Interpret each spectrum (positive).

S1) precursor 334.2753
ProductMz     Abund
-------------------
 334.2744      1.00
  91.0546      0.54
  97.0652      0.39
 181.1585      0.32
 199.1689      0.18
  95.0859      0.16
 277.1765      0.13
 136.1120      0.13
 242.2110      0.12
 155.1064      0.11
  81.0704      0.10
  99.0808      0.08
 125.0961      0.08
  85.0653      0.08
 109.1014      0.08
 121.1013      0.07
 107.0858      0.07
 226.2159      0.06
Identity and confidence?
Composition C21H36NO2+; not identified further. Confidence 0.99. RT = 3.6 min.
Fragment ions: 81.0704 = C6H9+; 85.0653 = C5H9O+; 91.0546 = C7H7+; 95.0859 = C7H11+; 97.0652 = C6H9O+; 99.0808 = C6H11O+; 107.0858 = C8H11+; 109.1014 = C8H13+; 121.1013 = C9H13+; 125.0961 = C8H13O+; 136.1120 = C9H14N+; 155.1064 = C9H15O2+; 181.1585 = C12H21O+; 199.1689 = C12H23O2+; 226.2159 = C14H28NO+; 242.2110 = C14H28NO2+ loss of C7H8; 334.2744 = precursor

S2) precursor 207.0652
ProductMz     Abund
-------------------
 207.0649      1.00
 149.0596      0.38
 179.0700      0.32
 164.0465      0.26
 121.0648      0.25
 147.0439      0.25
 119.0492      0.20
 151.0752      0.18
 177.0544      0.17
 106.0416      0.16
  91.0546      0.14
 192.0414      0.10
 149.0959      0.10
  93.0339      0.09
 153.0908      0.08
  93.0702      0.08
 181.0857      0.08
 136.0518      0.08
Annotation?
Composition C11H11O4+; not identified further. Confidence 1.00. RT = 3.6 min.
Fragment ions: 91.0546 = C7H7+; 93.0339 = C6H5O+; 93.0702 = C7H9+; 106.0416 = C7H6O+•; 119.0492 = C8H7O+ loss of C3H4O3; 121.0648 = C8H9O+ loss of C3H2O3; 136.0518 = C8H8O2+•; 147.0439 = C9H7O2+ loss of C2H4O2; 149.0596 = C9H9O2+ loss of C2H2O2; 151.0752 = C9H11O2+ loss of C2O2; 164.0465 = C9H8O3+•; 177.0544 = C10H9O3+ loss of CH2O; 179.0700 = C10H11O3+ loss of CO; 192.0414 = C10H8O4+•; 207.0649 = precursor

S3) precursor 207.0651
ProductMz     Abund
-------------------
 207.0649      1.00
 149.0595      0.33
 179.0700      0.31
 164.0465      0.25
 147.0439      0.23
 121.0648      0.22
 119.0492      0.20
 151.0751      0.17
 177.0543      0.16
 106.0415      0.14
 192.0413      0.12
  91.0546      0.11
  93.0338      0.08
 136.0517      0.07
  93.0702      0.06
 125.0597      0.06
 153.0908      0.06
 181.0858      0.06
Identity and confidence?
Composition C11H11O4+; not identified further. Confidence 1.00. RT = 3.7 min.
Fragment ions: 91.0546 = C7H7+; 93.0338 = C6H5O+; 93.0702 = C7H9+; 106.0415 = C7H6O+•; 119.0492 = C8H7O+ loss of C3H4O3; 121.0648 = C8H9O+ loss of C3H2O3; 125.0597 = C7H9O2+ loss of C4H2O2; 136.0517 = C8H8O2+•; 147.0439 = C9H7O2+ loss of C2H4O2; 149.0595 = C9H9O2+ loss of C2H2O2; 151.0751 = C9H11O2+ loss of C2O2; 164.0465 = C9H8O3+•; 177.0543 = C10H9O3+ loss of CH2O; 179.0700 = C10H11O3+ loss of CO; 192.0413 = C10H8O4+•; 207.0649 = precursor

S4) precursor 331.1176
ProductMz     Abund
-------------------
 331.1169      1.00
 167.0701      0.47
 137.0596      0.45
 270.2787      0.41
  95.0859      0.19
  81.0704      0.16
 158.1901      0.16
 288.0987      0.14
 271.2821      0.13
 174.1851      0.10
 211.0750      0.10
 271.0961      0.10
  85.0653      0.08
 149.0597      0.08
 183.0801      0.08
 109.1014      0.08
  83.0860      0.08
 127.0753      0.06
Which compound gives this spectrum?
Composition C18H19O6+; not identified further. Confidence 0.97. RT = 3.7 min.
Fragment ions: 81.0704 = C6H9+; 83.0860 = C6H11+; 85.0653 = C5H9O+; 95.0859 = C7H11+; 109.1014 = C8H13+; 127.0753 = C7H11O2+; 137.0596 = C8H9O2+; 149.0597 = C9H9O2+; 167.0701 = C9H11O3+; 183.0801 = C13H11O+; 211.0750 = C14H11O2+; 271.0961 = C16H15O4+ loss of C2H4O2; 288.0987 = C16H16O5+•; 331.1169 = precursor

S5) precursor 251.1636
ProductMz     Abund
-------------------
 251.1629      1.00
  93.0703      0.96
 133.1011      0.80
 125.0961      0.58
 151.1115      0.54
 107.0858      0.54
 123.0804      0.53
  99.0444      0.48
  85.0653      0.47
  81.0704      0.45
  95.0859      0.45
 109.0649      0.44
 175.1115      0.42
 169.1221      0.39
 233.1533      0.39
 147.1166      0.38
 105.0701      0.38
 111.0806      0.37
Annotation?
Composition C15H23O3+; not identified further. Confidence 1.00. RT = 3.7 min.
Fragment ions: 81.0704 = C6H9+; 85.0653 = C5H9O+; 93.0703 = C7H9+; 95.0859 = C7H11+; 99.0444 = C5H7O2+; 105.0701 = C8H9+; 107.0858 = C8H11+; 109.0649 = C7H9O+; 111.0806 = C7H11O+; 123.0804 = C8H11O+; 125.0961 = C8H13O+; 147.1166 = C11H15+; 151.1115 = C10H15O+; 169.1221 = C10H17O2+ loss of C5H6O; 175.1115 = C12H15O+ loss of C3H8O2; 233.1533 = C15H21O2+ loss of H2O; 251.1629 = precursor

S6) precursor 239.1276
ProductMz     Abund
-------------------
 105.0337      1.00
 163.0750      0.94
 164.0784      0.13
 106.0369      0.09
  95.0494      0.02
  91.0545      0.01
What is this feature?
C13H19O4+; most likely C13H18O4 as [M+H]+. No structure assigned. Class: Benzene and substituted derivatives. Confidence 0.97. RT = 3.7 min.
Fragment ions: 105.0337 = C7H5O+; 163.0750 = C10H11O2+ loss of C3H8O2

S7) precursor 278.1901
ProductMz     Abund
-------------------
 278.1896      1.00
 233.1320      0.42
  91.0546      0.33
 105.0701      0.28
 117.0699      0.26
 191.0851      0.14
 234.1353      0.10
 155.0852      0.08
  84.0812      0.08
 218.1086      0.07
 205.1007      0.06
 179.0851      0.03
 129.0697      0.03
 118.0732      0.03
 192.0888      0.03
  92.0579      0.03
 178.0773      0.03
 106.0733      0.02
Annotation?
C20H23N, seen as [M+H]+. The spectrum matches Amitriptyline, C1Cc2ccccc2C(=CCCN(C)C)c2ccccc21 (MSI level 2). (Benzenoids > Dibenzocycloheptenes). RT = 3.8 min.
Fragment ions: 84.0812 = C5H10N+; 91.0546 = C7H7+ benzyl/tropylium; 105.0701 = C8H9+; 117.0699 = C9H9+; 129.0697 = C10H9+; 155.0852 = C12H11+; 179.0851 = C14H11+ loss of C6H13N; 191.0851 = C15H11+ loss of C5H13N; 205.1007 = C16H13+ from *C=C1c2ccccc2CCc2ccccc21; 218.1086 = C17H14+•; 233.1320 = C18H17+ loss of C2H7N; 278.1896 = precursor

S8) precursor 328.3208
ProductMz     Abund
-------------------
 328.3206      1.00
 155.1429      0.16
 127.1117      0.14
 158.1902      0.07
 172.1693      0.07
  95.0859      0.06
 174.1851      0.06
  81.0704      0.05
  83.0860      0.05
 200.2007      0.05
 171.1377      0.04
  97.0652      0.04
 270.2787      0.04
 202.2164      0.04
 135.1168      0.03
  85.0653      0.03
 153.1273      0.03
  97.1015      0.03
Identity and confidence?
Composition C20H42NO2+; not identified further. Confidence 0.94. RT = 3.8 min.
Fragment ions: 81.0704 = C6H9+; 83.0860 = C6H11+; 85.0653 = C5H9O+; 95.0859 = C7H11+; 97.0652 = C6H9O+; 97.1015 = C7H13+; 127.1117 = C8H15O+; 135.1168 = C10H15+; 153.1273 = C10H17O+; 155.1429 = C10H19O+; 158.1902 = C10H24N+; 171.1377 = C10H19O2+; 172.1693 = C10H22NO+; 174.1851 = C10H24NO+; 200.2007 = C12H26NO+; 202.2164 = C12H28NO+; 270.2787 = C17H36NO+ loss of C3H6O; 328.3206 = precursor

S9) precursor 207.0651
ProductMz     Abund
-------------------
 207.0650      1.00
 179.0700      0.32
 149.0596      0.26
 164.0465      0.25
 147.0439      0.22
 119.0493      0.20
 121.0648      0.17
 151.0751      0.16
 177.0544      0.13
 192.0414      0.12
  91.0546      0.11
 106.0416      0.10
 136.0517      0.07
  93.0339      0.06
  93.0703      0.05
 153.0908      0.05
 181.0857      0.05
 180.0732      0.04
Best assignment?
Composition C11H11O4+; not identified further. Confidence 1.00. RT = 3.8 min.
Fragment ions: 91.0546 = C7H7+; 93.0339 = C6H5O+; 93.0703 = C7H9+; 106.0416 = C7H6O+•; 119.0493 = C8H7O+ loss of C3H4O3; 121.0648 = C8H9O+ loss of C3H2O3; 136.0517 = C8H8O2+•; 147.0439 = C9H7O2+ loss of C2H4O2; 149.0596 = C9H9O2+ loss of C2H2O2; 151.0751 = C9H11O2+ loss of C2O2; 164.0465 = C9H8O3+•; 177.0544 = C10H9O3+ loss of CH2O; 179.0700 = C10H11O3+ loss of CO; 192.0414 = C10H8O4+•; 207.0650 = precursor

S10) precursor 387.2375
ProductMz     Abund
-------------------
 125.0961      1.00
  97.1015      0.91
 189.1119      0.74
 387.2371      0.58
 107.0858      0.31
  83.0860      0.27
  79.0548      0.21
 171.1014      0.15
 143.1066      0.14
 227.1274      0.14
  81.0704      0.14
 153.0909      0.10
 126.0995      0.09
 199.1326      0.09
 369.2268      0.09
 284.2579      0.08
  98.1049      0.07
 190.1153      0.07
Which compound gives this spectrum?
Composition C20H35O7+; not identified further. Confidence 1.00. RT = 3.8 min.
Fragment ions: 79.0548 = C6H7+; 81.0704 = C6H9+; 83.0860 = C6H11+; 97.1015 = C7H13+; 107.0858 = C8H11+; 125.0961 = C8H13O+; 143.1066 = C8H15O2+; 153.0909 = C9H13O2+; 171.1014 = C9H15O3+; 189.1119 = C9H17O4+; 199.1326 = C11H19O3+; 227.1274 = C12H19O4+; 369.2268 = C20H33O6+ loss of H2O; 387.2371 = precursor

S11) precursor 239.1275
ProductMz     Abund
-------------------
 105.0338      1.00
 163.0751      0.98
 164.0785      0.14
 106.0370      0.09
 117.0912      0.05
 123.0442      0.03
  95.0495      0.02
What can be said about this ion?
C13H19O4+; most likely C13H18O4 as [M+H]+. No structure assigned. Class: Benzene and substituted derivatives. Confidence 0.97. RT = 3.8 min.
Fragment ions: 105.0338 = C7H5O+; 117.0912 = C6H13O2+; 163.0751 = C10H11O2+ loss of C3H8O2

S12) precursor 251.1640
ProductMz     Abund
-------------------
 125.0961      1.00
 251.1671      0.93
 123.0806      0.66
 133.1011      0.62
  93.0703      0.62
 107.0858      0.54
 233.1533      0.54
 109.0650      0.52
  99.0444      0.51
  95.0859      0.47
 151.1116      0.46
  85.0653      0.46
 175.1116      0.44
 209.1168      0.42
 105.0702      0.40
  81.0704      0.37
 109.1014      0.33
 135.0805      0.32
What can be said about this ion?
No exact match. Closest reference: 5-hydroxyculmorin, CC1(C)C(O)CCC2(C)C3C(O)CC2(C)C(O)C31 ([M+H-2H2O]+ 219.1743), shifted by +31.9898 (+O2). That gives C15H23O3+. The scaffold is a hypothesis. RT = 3.9 min.
Fragment ions: 81.0704 = C6H9+; 85.0653 = C5H9O+; 93.0703 = C7H9+; 95.0859 = C7H11+; 99.0444 = C5H7O2+; 105.0702 = C8H9+; 107.0858 = C8H11+; 109.0650 = C7H9O+; 109.1014 = C8H13+; 123.0806 = C8H11O+; 125.0961 = C8H13O+; 135.0805 = C9H11O+; 209.1168 = C12H17O3+ loss of C3H6; 233.1533 = C15H21O2+ loss of H2O; 251.1671 = precursor

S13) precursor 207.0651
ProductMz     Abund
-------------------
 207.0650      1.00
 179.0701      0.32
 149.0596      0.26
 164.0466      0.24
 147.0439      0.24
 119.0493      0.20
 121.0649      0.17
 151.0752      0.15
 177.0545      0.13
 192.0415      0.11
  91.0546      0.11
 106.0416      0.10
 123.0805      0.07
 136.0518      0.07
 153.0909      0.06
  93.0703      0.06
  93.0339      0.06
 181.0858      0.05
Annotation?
Composition C11H11O4+; not identified further. Confidence 1.00. RT = 3.9 min.
Fragment ions: 91.0546 = C7H7+; 93.0339 = C6H5O+; 93.0703 = C7H9+; 106.0416 = C7H6O+•; 119.0493 = C8H7O+ loss of C3H4O3; 121.0649 = C8H9O+ loss of C3H2O3; 123.0805 = C8H11O+ loss of C3O3; 136.0518 = C8H8O2+•; 147.0439 = C9H7O2+ loss of C2H4O2; 149.0596 = C9H9O2+ loss of C2H2O2; 151.0752 = C9H11O2+ loss of C2O2; 164.0466 = C9H8O3+•; 177.0545 = C10H9O3+ loss of CH2O; 179.0701 = C10H11O3+ loss of CO; 192.0415 = C10H8O4+•; 207.0650 = precursor

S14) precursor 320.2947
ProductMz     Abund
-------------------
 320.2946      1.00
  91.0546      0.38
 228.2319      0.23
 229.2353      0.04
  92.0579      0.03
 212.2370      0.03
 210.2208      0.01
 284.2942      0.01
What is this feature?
C21H38NO+; most likely C21H38NO as [M]+. No structure assigned. Confidence 0.93. RT = 3.9 min.
Fragment ions: 91.0546 = C7H7+; 212.2370 = C14H30N+; 228.2319 = C14H30NO+ loss of C7H8; 320.2946 = precursor
Structure candidates for C21H38NO [M]+, most likely first: benzyl-(12-hydroxydodecyl)-dimethylazanium, C[N+](C)(CCCCCCCCCCCCO)Cc1ccccc1: 0.48; benzyl-(2-hydroxydodecyl)-dimethylazanium, CCCCCCCCCCC(O)C[N+](C)(C)Cc1ccccc1: 0.12; benzyl-(11-hydroxydodecyl)-dimethylazanium, CC(O)CCCCCCCCCC[N+](C)(C)Cc1ccccc1: 0.10; something else: 0.30

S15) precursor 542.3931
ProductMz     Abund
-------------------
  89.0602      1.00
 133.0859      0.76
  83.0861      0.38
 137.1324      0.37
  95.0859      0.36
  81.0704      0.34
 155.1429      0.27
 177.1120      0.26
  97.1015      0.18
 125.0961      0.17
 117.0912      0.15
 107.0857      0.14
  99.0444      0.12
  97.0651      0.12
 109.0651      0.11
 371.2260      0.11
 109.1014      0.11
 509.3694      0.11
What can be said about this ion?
C26H56NO10+; most likely C26H52O10 as [M+NH4]+. No structure assigned. Confidence 0.96. RT = 4.0 min.
Fragment ions: 81.0704 = C6H9+; 83.0861 = C6H11+; 89.0602 = C4H9O2+; 95.0859 = C7H11+; 97.0651 = C6H9O+; 97.1015 = C7H13+; 99.0444 = C5H7O2+; 107.0857 = C8H11+; 109.0651 = C7H9O+; 109.1014 = C8H13+; 117.0912 = C6H13O2+; 125.0961 = C8H13O+; 137.1324 = C10H17+; 155.1429 = C10H19O+; 177.1120 = C8H17O4+; 371.2260 = C16H35O9+

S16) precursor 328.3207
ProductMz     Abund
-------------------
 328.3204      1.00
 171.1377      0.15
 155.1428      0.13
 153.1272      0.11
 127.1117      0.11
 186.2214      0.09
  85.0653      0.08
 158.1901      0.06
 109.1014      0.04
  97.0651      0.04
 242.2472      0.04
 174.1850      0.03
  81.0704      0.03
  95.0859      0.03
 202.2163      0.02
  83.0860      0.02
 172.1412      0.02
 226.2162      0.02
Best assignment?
Composition C20H42NO2+; not identified further. Confidence 0.94. RT = 4.0 min.
Fragment ions: 81.0704 = C6H9+; 83.0860 = C6H11+; 85.0653 = C5H9O+; 95.0859 = C7H11+; 97.0651 = C6H9O+; 109.1014 = C8H13+; 127.1117 = C8H15O+; 153.1272 = C10H17O+; 155.1428 = C10H19O+; 158.1901 = C10H24N+; 171.1377 = C10H19O2+; 174.1850 = C10H24NO+; 186.2214 = C12H28N+; 202.2163 = C12H28NO+; 226.2162 = C14H28NO+; 242.2472 = C15H32NO+ loss of C5H10O; 328.3204 = precursor

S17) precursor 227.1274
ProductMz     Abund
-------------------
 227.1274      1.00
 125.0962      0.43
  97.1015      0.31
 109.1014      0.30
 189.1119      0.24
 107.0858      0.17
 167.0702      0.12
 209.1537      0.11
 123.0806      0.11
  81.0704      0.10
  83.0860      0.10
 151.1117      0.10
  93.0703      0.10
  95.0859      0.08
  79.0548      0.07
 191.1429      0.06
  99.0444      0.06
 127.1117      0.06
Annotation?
Composition C12H19O4+; not identified further. May be an in-source fragment. Confidence 0.99. RT = 4.0 min.
Fragment ions: 79.0548 = C6H7+; 81.0704 = C6H9+; 83.0860 = C6H11+; 93.0703 = C7H9+; 95.0859 = C7H11+; 97.1015 = C7H13+; 99.0444 = C5H7O2+; 107.0858 = C8H11+; 109.1014 = C8H13+; 123.0806 = C8H11O+; 125.0962 = C8H13O+; 127.1117 = C8H15O+; 151.1117 = C10H15O+ loss of C2H4O3; 167.0702 = C9H11O3+ loss of C3H8O; 189.1119 = C9H17O4+ loss of C3H2; 227.1274 = precursor

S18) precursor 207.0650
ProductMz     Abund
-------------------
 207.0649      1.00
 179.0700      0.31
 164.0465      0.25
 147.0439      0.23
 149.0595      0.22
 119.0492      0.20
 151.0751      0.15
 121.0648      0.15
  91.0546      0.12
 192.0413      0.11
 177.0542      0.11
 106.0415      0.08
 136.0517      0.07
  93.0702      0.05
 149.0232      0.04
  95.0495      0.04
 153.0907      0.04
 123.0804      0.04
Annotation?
Composition C11H11O4+; not identified further. Confidence 1.00. RT = 4.0 min.
Fragment ions: 91.0546 = C7H7+; 93.0702 = C7H9+; 95.0495 = C6H7O+; 106.0415 = C7H6O+•; 119.0492 = C8H7O+ loss of C3H4O3; 121.0648 = C8H9O+ loss of C3H2O3; 123.0804 = C8H11O+ loss of C3O3; 136.0517 = C8H8O2+•; 147.0439 = C9H7O2+ loss of C2H4O2; 149.0232 = C8H5O3+ loss of C3H6O; 149.0595 = C9H9O2+ loss of C2H2O2; 151.0751 = C9H11O2+ loss of C2O2; 164.0465 = C9H8O3+•; 177.0542 = C10H9O3+ loss of CH2O; 179.0700 = C10H11O3+ loss of CO; 192.0413 = C10H8O4+•; 207.0649 = precursor
Structure candidates, most likely first: 4-(hydroxymethyl)-5,7-dimethoxy-3H-2-benzofuran-1-one, COc1cc(OC)c2c(c1CO)COC2=O as [M+H-H2O]+: 0.07; 5,7-dimethoxy-1-benzofuran-2-carbaldehyde, COc1cc(OC)c2oc(C=O)cc2c1 as [M+H]+: 0.04; something else: 0.89

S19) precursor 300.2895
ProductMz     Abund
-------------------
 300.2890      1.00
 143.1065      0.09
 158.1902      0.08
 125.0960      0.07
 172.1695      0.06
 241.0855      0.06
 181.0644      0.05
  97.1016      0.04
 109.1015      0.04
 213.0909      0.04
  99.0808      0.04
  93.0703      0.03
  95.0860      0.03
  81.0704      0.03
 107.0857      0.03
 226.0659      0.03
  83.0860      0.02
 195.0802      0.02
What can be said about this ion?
Composition C18H38NO2+; not identified further. Confidence 0.92. RT = 4.0 min.
Fragment ions: 81.0704 = C6H9+; 83.0860 = C6H11+; 93.0703 = C7H9+; 95.0860 = C7H11+; 97.1016 = C7H13+; 99.0808 = C6H11O+; 107.0857 = C8H11+; 109.1015 = C8H13+; 125.0960 = C8H13O+; 143.1065 = C8H15O2+; 158.1902 = C10H24N+; 172.1695 = C10H22NO+; 300.2890 = precursor

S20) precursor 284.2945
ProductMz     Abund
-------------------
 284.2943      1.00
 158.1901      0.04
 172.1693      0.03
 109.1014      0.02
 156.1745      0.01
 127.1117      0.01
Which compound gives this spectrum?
C18H38NO+; most likely C18H37NO as [M+H]+. No structure assigned. Confidence 0.84. RT = 4.0 min.
Fragment ions: 109.1014 = C8H13+; 127.1117 = C8H15O+; 156.1745 = C10H22N+; 158.1901 = C10H24N+; 172.1693 = C10H22NO+; 284.2943 = precursor

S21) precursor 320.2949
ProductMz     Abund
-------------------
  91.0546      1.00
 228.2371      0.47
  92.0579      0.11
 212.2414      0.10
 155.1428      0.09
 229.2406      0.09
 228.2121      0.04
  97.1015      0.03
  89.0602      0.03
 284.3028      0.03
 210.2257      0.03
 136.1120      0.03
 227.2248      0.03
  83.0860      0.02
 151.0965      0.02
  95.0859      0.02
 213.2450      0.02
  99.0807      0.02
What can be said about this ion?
C21H38NO+; most likely C21H38NO as [M]+. No structure assigned. Confidence 0.90. RT = 4.0 min.
Fragment ions: 91.0546 = C7H7+; 155.1428 = C10H19O+
Structure candidates for C21H38NO [M]+, most likely first: benzyl-(12-hydroxydodecyl)-dimethylazanium, C[N+](C)(CCCCCCCCCCCCO)Cc1ccccc1: 0.48; benzyl-(2-hydroxydodecyl)-dimethylazanium, CCCCCCCCCCC(O)C[N+](C)(C)Cc1ccccc1: 0.12; benzyl-(11-hydroxydodecyl)-dimethylazanium, CC(O)CCCCCCCCCC[N+](C)(C)Cc1ccccc1: 0.10; something else: 0.30

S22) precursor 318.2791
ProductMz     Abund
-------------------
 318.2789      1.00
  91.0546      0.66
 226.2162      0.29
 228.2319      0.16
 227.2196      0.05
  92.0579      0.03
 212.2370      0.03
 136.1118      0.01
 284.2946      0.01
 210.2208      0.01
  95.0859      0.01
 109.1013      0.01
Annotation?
Composition C21H36NO+; not identified further. Class: Benzene and substituted derivatives. Confidence 1.00. RT = 4.0 min.
Fragment ions: 91.0546 = C7H7+; 212.2370 = C14H30N+; 226.2162 = C14H28NO+ loss of C7H8; 228.2319 = C14H30NO+ loss of C7H6; 318.2789 = precursor

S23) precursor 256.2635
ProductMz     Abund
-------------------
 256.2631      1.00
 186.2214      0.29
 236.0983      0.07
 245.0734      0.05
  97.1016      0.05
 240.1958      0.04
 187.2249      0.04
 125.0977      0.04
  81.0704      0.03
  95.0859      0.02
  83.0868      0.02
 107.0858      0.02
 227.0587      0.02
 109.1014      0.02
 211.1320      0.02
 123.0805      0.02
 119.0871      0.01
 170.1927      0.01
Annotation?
C16H34NO+; most likely C16H33NO as [M+H]+. No structure assigned. Confidence 0.93. RT = 4.1 min.
Fragment ions: 81.0704 = C6H9+; 95.0859 = C7H11+; 97.1016 = C7H13+; 107.0858 = C8H11+; 109.1014 = C8H13+; 186.2214 = C12H28N+ loss of C4H6O; 256.2631 = precursor

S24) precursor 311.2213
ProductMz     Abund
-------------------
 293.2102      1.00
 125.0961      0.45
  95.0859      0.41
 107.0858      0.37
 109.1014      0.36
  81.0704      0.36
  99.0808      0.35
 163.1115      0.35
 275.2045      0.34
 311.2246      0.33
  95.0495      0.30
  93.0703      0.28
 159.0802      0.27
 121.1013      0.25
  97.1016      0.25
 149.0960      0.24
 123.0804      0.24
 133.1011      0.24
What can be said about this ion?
Composition C18H31O4+; not identified further. Confidence 1.00. RT = 4.1 min.
Fragment ions: 81.0704 = C6H9+; 93.0703 = C7H9+; 95.0495 = C6H7O+; 95.0859 = C7H11+; 97.1016 = C7H13+; 99.0808 = C6H11O+; 107.0858 = C8H11+; 109.1014 = C8H13+; 121.1013 = C9H13+; 123.0804 = C8H11O+; 125.0961 = C8H13O+; 149.0960 = C10H13O+; 159.0802 = C11H11O+; 163.1115 = C11H15O+; 293.2102 = C18H29O3+ loss of H2O; 311.2246 = precursor

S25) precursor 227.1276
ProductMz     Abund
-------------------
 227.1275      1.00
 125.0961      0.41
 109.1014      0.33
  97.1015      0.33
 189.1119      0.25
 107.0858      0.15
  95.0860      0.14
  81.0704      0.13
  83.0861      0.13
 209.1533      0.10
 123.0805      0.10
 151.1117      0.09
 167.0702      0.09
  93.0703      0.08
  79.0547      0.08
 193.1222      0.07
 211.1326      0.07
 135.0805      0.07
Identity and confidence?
Composition C12H19O4+; not identified further. May be an in-source fragment. Confidence 0.99. RT = 4.1 min.
Fragment ions: 79.0547 = C6H7+; 81.0704 = C6H9+; 83.0861 = C6H11+; 93.0703 = C7H9+; 95.0860 = C7H11+; 97.1015 = C7H13+; 107.0858 = C8H11+; 109.1014 = C8H13+; 123.0805 = C8H11O+; 125.0961 = C8H13O+; 135.0805 = C9H11O+ loss of C3H8O3; 151.1117 = C10H15O+ loss of C2H4O3; 167.0702 = C9H11O3+ loss of C3H8O; 189.1119 = C9H17O4+ loss of C3H2; 227.1275 = precursor

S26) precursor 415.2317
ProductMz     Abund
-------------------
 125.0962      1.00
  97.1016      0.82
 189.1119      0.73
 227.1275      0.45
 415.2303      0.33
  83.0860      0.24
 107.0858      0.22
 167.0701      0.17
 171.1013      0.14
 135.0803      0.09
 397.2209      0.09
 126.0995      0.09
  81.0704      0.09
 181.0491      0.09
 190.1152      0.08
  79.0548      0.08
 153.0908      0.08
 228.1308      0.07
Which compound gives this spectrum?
Composition C21H35O8+; not identified further. Confidence 0.94. RT = 4.1 min.
Fragment ions: 79.0548 = C6H7+; 81.0704 = C6H9+; 83.0860 = C6H11+; 97.1016 = C7H13+; 107.0858 = C8H11+; 125.0962 = C8H13O+; 135.0803 = C9H11O+; 153.0908 = C9H13O2+; 167.0701 = C9H11O3+; 171.1013 = C9H15O3+; 181.0491 = C9H9O4+; 189.1119 = C9H17O4+; 227.1275 = C12H19O4+; 397.2209 = C21H33O7+ loss of H2O; 415.2303 = precursor

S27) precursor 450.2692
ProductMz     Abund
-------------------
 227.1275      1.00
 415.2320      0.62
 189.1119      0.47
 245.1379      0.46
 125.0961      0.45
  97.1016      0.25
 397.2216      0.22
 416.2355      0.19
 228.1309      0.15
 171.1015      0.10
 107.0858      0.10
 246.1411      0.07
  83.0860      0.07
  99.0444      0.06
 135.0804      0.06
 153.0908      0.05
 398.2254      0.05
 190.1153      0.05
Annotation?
Ion formula probably C21H40NO9+. RT = 4.1 min.
Fragment ions: 83.0860 = C6H11+; 97.1016 = C7H13+; 99.0444 = C5H7O2+; 107.0858 = C8H11+; 125.0961 = C8H13O+; 135.0804 = C9H11O+; 153.0908 = C9H13O2+; 171.1015 = C9H15O3+; 189.1119 = C9H17O4+; 227.1275 = C12H19O4+; 245.1379 = C12H21O5+; 397.2216 = C21H33O7+ loss of 2 H2O + NH3; 415.2320 = C21H35O8+ loss of H2O + NH3

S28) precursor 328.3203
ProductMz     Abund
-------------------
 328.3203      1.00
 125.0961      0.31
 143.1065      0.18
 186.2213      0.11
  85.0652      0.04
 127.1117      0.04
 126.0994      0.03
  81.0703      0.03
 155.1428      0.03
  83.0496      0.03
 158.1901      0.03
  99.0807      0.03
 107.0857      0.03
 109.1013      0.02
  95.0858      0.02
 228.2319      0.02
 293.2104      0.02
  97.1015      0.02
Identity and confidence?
Composition C20H42NO2+; not identified further. Confidence 0.99. RT = 4.2 min.
Fragment ions: 81.0703 = C6H9+; 83.0496 = C5H7O+; 85.0652 = C5H9O+; 95.0858 = C7H11+; 97.1015 = C7H13+; 99.0807 = C6H11O+; 107.0857 = C8H11+; 109.1013 = C8H13+; 125.0961 = C8H13O+; 127.1117 = C8H15O+; 143.1065 = C8H15O2+; 155.1428 = C10H19O+; 158.1901 = C10H24N+; 186.2213 = C12H28N+; 228.2319 = C14H30NO+; 328.3203 = precursor

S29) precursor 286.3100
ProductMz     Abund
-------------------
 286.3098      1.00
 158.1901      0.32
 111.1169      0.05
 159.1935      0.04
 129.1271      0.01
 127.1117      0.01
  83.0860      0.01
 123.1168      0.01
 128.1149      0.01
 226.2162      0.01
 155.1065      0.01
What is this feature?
Composition C18H40NO+; not identified further. Confidence 0.99. RT = 4.2 min.
Fragment ions: 111.1169 = C8H15+; 129.1271 = C8H17O+; 158.1901 = C10H24N+; 286.3098 = precursor

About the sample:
Listed for the study as a whole: Homo sapiens, environmental samples
Instrument: Orbitrap (Q-Exactive)
Study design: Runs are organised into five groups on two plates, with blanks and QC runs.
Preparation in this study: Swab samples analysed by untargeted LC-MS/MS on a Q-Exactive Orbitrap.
Material: swab
